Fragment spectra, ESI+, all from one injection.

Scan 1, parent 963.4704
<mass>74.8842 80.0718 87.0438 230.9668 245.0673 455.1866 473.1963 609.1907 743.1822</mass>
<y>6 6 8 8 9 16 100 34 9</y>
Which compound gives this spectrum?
No annotation. Retention 9.8 min. Energy setting: 27.5.

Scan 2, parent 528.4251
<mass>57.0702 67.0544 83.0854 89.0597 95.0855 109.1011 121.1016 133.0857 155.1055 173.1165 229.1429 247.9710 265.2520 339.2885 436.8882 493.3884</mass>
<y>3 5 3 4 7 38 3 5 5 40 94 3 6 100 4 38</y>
<assignment>"" "C5H7+" "" "" "C7H11+" "C8H13+" "" "" "C9H15O2+" "C9H17O3+" "C12H21O4+" "" "C18H33O+" "C21H39O3+" "" "C30H53O5+ (H2O + NH3 lost)"</assignment>
Identity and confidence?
Composition C30H58NO6+; not identified further. Class: Glycerolipids. Retention 9.8 min. Energy setting: 27.5.

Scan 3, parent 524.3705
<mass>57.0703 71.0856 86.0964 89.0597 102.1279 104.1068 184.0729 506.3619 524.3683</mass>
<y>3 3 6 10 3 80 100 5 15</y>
<assignment>"" "" "C5H12N+" "" "" "C5H14NO+" "" "" "precursor"</assignment>
What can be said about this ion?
[M+H]+ of LPC 18:0, C26H54NO7P (rule-based lipid annotation). Branching and the place of the chain on the backbone are not determined. Retention 9.8 min. Energy setting: 27.5.

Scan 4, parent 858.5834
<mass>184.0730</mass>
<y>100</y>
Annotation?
No annotation. Retention 9.9 min. Energy setting: 27.5.

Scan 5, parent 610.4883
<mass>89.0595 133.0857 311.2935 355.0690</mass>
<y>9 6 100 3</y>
<assignment>"" "" "C20H39O2+" ""</assignment>
What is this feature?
Likely formula C32H64O9 ([M+NH4]+, ion C32H68NO9+). Class: Fatty Acyls. Retention 10.0 min. Energy setting: 27.5.
Possible structures for C32H64O9 [M+NH4]+ (probability): CCCCCCCCCCCCCCCCCC(=O)OCCOCCOCCOCCOCCOCCOCCO (0.46); other (0.54)

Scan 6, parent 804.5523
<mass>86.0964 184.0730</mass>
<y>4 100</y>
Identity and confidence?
[M+H]+ of PC 38:7, C46H78NO8P (rule-based lipid annotation). Sum composition; the individual chains are not resolved. Retention 10.1 min. Energy setting: 27.5.

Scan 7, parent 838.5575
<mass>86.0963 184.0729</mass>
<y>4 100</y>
<assignment>"C5H12N+" ""</assignment>
Annotation?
Composition C46H81NO10P+; not identified further. Class: Glycerophospholipids. Retention 10.2 min. Energy setting: 27.5.

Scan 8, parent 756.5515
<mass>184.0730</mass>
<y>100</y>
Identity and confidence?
Likely formula C42H78NO8P ([M+H]+, ion C42H79NO8P+). Class: Glycerophospholipids. Retention 10.4 min. Energy setting: 27.5.

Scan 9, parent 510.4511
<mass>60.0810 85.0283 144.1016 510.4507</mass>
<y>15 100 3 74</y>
<assignment>"C3H10N+" "C4H5O2+" "" "precursor"</assignment>
What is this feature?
Level 3: CAR 24:1 | C31H59NO4 | [M+H]+. Retention 10.4 min. Energy setting: 27.5.

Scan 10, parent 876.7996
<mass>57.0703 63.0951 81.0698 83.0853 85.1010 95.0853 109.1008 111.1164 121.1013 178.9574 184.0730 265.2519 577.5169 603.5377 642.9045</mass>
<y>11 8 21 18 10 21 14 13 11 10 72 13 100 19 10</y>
<assignment>"C4H9+" "" "C6H9+" "C6H11+" "C6H13+" "C7H11+" "C8H13+" "C8H15+" "C9H13+" "" "" "C18H33O+" "C37H69O4+" "" ""</assignment>
What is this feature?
triacylglycerol; TG 52:2; C55H102O6; [M+NH4]+. Sum composition; the individual chains are not resolved. Retention 10.4 min. Energy setting: 27.5.

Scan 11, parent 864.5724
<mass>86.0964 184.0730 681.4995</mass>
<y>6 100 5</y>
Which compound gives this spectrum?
Unknown. Retention 10.4 min. Energy setting: 27.5.

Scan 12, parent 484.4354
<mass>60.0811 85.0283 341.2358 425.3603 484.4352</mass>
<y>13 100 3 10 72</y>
<assignment>"C3H10N+" "C4H5O2+" "" "" "precursor"</assignment>
What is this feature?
Fragments are those of a acylcarnitine. Mass fits CAR 22:0, C29H57NO4, as [M+H]+. Retention 10.5 min. Energy setting: 27.5.

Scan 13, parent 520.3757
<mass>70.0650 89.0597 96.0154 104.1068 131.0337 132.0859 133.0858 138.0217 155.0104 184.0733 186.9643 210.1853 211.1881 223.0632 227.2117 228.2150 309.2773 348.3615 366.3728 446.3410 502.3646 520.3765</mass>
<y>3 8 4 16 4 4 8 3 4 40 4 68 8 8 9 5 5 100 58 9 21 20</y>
<assignment>"" "" "" "C5H14NO+" "" "" "" "" "C3H8O5P+" "" "" "C13H24NO+" "" "" "" "" "C20H37O2+" "C24H46N+" "C24H48NO+" "" "C27H53NO5P+ (H2O lost)" "precursor"</assignment>
Best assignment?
Level 4: C27H54NO6P | [M+H]+. Retention 10.5 min. Energy setting: 27.5.

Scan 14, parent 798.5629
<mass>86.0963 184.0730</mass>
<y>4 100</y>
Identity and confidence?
[M+H]+ of PC 36:4;O, C44H80NO9P. Retention 10.6 min. Energy setting: 27.5.

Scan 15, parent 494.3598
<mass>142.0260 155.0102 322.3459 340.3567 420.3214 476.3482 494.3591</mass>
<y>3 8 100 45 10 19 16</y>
<assignment>"" "C3H8O5P+" "C22H44N+" "C22H46NO+" "" "C25H51NO5P+ (H2O lost)" "precursor"</assignment>
Annotation?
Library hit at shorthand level: LPE O-20:1 | C25H52NO6P | [M+H]+. The chain is known only by its carbons and double bonds. Compound class: ether lysophosphatidylethanolamine. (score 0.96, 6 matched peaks). Retention 10.6 min. Energy setting: 27.5.

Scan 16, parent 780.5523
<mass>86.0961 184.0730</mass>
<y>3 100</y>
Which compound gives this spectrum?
phosphatidylcholine; PC 36:5; C44H78NO8P; [M+H]+. Sum composition; the individual chains are not resolved. Retention 10.7 min. Energy setting: 27.5.

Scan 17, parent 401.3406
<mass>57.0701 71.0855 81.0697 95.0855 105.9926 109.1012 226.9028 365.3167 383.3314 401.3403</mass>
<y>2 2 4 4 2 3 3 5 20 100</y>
<assignment>"C4H9+" "C5H11+" "C6H9+" "C7H11+" "" "C8H13+" "" "" "C27H43O+ (H2O lost)" "precursor"</assignment>
What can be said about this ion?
Composition C27H45O2+; not identified further. Class: Steroids and steroid derivatives. Retention 10.8 min. Energy setting: 27.5.

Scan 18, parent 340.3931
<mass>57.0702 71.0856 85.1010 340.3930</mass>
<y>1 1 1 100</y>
<assignment>"C4H9+" "C5H11+" "C6H13+" "precursor"</assignment>
Which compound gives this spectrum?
Composition C23H50N+; not identified further. Class: Organonitrogen compounds. Retention 10.8 min. Energy setting: 27.5.

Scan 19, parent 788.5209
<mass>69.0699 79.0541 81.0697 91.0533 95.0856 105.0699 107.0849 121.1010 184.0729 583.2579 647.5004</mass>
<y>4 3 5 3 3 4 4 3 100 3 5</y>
<assignment>"" "" "C6H9+" "" "" "" "" "" "" "" ""</assignment>
What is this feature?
Composition C45H75NO8P+; not identified further. Class: Glycerophospholipids. Retention 10.8 min. Energy setting: 27.5.

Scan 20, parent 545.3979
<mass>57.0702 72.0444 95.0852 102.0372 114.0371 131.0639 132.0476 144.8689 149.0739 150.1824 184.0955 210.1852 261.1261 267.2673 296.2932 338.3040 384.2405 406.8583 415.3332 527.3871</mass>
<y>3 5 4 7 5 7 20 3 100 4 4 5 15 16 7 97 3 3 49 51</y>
<assignment>"" "C3H6NO+" "" "C4H8NS+" "C5H8NS+" "C5H11N2S+" "C5H10NOS+" "" "C5H13N2OS+" "" "" "C13H24NO+" "" "C18H35O+" "C19H38NO+" "C21H40NO2+" "" "" "C23H47N2O2S+" "C29H55N2O4S+ (H2O lost)"</assignment>
Annotation?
Likely formula C29H56N2O5S ([M+H]+, ion C29H57N2O5S+). Class: Fatty Acyls. Retention 10.8 min. Energy setting: 27.5.
Possible structures for C29H56N2O5S [M+H]+ (probability): CCCCCCCCCCCCCCCCCC(=O)SCCNC(=O)CCNC(=O)C(O)C(C)(C)CO (in silico) (0.21); other (0.79)

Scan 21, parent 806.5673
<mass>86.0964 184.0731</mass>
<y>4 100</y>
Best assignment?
PC 38:6, C46H80NO8P, [M+H]+; phosphatidylcholine by its class-specific fragments. Sum composition; the individual chains are not resolved. Retention 10.9 min. Energy setting: 27.5.

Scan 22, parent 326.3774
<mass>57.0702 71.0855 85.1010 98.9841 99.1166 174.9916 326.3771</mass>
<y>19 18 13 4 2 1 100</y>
<assignment>"C4H9+" "C5H11+" "C6H13+" "" "C7H15+" "" "precursor"</assignment>
Which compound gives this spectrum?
Composition C22H48N+; not identified further. Class: Organonitrogen compounds. Retention 11.0 min. Energy setting: 27.5.

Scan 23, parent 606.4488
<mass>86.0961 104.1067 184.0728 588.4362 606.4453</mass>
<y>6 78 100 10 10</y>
<assignment>"C5H12N+" "C5H14NO+" "" "C32H63NO6P+ (H2O lost)" "precursor"</assignment>
Annotation?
lysophosphatidylcholine; LPC 24:1; C32H64NO7P; [M+H]+. Double-bond position and branching are not determined. Retention 11.1 min. Energy setting: 27.5.

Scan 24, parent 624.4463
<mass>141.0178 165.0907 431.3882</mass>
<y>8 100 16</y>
<assignment>"C6H5O4+" "C10H13O2+" "C29H51O2+"</assignment>
What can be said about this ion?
Likely formula C35H58O8 ([M+NH4]+, ion C35H62NO8+). Class: Prenol lipids. Retention 11.2 min. Energy setting: 27.5.
Possible structures for C35H58O8 [M+NH4]+ (probability): Cc1c(C)c2c(c(C)c1OC1OC(C(=O)O)C(O)C(O)C1O)CCC(C)(CCCC(C)CCCC(C)CCCC(C)C)O2 (in silico) (0.21); other (0.79)

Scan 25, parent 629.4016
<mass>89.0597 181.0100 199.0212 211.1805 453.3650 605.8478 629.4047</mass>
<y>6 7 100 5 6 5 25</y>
<assignment>"" "C6H6NaO5+" "C6H8NaO6+" "" "" "" "precursor"</assignment>
Which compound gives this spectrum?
Likely formula C35H58O8 ([M+Na]+, ion C35H58NaO8+). Retention 11.3 min. Energy setting: 27.5.
Possible structures for C35H58O8 [M+Na]+ (probability): Cc1c(C)c2c(c(C)c1OC1OC(C(=O)O)C(O)C(O)C1O)CCC(C)(CCCC(C)CCCC(C)CCCC(C)C)O2 (in silico) (0.14); other (0.86)

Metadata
Acquired on: Thermo Q Exactive Orbitrap
Run type: pooled QC
Method: positive mode
Run details: genotype: WT; chromatography: Reversed phase; Imtakt Cadenza CD-C18 (150 x 2.1mm, 3um); sample source: Heart
Title: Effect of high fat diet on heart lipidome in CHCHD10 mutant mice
